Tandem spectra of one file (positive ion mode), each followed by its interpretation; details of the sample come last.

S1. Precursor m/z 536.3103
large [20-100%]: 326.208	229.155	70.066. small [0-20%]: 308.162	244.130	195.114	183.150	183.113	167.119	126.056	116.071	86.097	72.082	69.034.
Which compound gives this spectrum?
C26H42N5O7+; most likely C26H41N5O7 as [M+H]+. No structure assigned. Class: Polypeptides. Estimated probability 1.00. Eluted at 683 s.
Peaks:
- 326.208: C16H28N3O4+
- 229.155: C11H21N2O3+
- 126.056: C6H8NO2+
- 86.097: C5H12N+
- 70.066: C4H8N+
Possible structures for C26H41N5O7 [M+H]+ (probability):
- CC(C)CC(NC(=O)C1CCCN1C(=O)C1CCCN1C(=O)C(NC(=O)C1CCC(=O)N1)C(C)C)C(=O)O (in silico) 0.08
- CCC(C)C(NC(=O)C1CCCN1C(=O)C1CCCN1C(=O)C(NC(=O)C1CCC(=O)N1)C(C)C)C(=O)O (in silico) 0.05
- something else 0.87

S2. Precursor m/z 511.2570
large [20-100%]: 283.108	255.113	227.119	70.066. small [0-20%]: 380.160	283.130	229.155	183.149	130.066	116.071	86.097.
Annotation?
C27H35N4O6+; most likely C27H34N4O6 as [M+H]+. No structure assigned. Estimated probability 0.96. Eluted at 684 s.
Peaks:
- 283.108: C16H15N2O3+
- 255.113: C15H15N2O2+
- 229.155: C11H21N2O3+
- 227.119: C14H15N2O+
- 130.066: C9H8N+
- 70.066: C4H8N+

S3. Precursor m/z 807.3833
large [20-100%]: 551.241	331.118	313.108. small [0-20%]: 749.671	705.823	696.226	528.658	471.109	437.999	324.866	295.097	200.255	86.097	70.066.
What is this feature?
No annotation. Eluted at 685 s.

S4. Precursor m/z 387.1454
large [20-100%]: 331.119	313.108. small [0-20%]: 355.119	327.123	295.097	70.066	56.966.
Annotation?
Ion formula probably C21H23O7+. Estimated probability 0.84. Eluted at 687 s.
Peaks:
- 331.119: C18H19O6+ (loss of C3H4O)
- 313.108: C18H17O5+ (loss of C3H6O2)

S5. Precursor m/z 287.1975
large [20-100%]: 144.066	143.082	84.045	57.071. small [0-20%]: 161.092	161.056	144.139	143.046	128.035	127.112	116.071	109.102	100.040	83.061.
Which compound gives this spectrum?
C14H27N2O4+; most likely C14H26N2O4 as [M+H]+. No structure assigned. Class: Carboxylic acids and derivatives. Estimated probability 0.98. Eluted at 687 s.
Peaks:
- 161.092: C6H13N2O3+
- 161.056: C5H9N2O4+
- 144.139: C8H18NO+
- 144.066: C6H10NO3+
- 143.082: C6H11N2O2+
- 143.046: C5H7N2O3+
- 128.035: C5H6NO3+
- 127.112: C8H15O+
- 84.045: C4H6NO+
- 83.061: C4H7N2+
- 57.071: C4H9+
Possible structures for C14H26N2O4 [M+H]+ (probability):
- CCCCCCCC(=O)NC(CCC(N)=O)C(=O)OC (in silico) 0.17
- something else 0.83

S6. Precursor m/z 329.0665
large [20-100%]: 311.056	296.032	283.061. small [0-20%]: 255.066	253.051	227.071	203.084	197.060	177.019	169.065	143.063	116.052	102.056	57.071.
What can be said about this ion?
C17H13O7+; most likely C17H12O7 as [M+H]+. No structure assigned. Estimated probability 0.96. Eluted at 688 s.
Peaks:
- 311.056: C17H11O6+ (loss of H2O)
- 283.061: C16H11O5+ (loss of CH2O2)
- 255.066: C15H11O4+ (loss of C2H2O3)
- 227.071: C14H11O3+
- 197.060: C13H9O2+
- 169.065: C12H9O+

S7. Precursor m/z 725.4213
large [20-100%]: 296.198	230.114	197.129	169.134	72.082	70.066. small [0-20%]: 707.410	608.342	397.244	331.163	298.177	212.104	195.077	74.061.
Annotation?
C33H57N8O10+; most likely C33H56N8O10 as [M+H]+. No structure assigned. Estimated probability 0.91. Eluted at 695 s.
Peaks:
- 707.410: C33H55N8O9+ (loss of H2O)
- 608.342: C28H46N7O8+
- 397.244: C18H37O9+
- 331.163: C13H23N4O6+
- 298.177: C14H24N3O4+
- 296.198: C15H26N3O3+
- 230.114: C9H16N3O4+
- 212.104: C9H14N3O3+
- 197.129: C10H17N2O2+
- 195.077: C9H11N2O3+
- 169.134: C9H17N2O+
- 74.061: C3H8NO+
- 72.082: C4H10N+
- 70.066: C4H8N+

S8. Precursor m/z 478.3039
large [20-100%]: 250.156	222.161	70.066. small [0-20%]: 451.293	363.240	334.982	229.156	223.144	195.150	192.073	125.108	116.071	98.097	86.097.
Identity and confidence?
C24H40N5O5+; most likely C24H39N5O5 as [M+H]+. No structure assigned. Class: Polypeptides. Estimated probability 0.90. Eluted at 697 s.
Peaks:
- 363.240: C19H31N4O3+
- 250.156: C13H20N3O2+
- 223.144: C12H19N2O2+
- 222.161: C12H20N3O+
- 195.150: C11H19N2O+
- 125.108: C7H13N2+
- 116.071: C5H10NO2+
- 86.097: C5H12N+
- 70.066: C4H8N+

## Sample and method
Sample origin: Pseudomonas fluorescens
MS platform: Q Exactive
Preparation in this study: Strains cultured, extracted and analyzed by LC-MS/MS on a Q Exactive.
Sample: strain: FW300-N2E3
Dataset: Tiny Earth JGI strains Batch 1
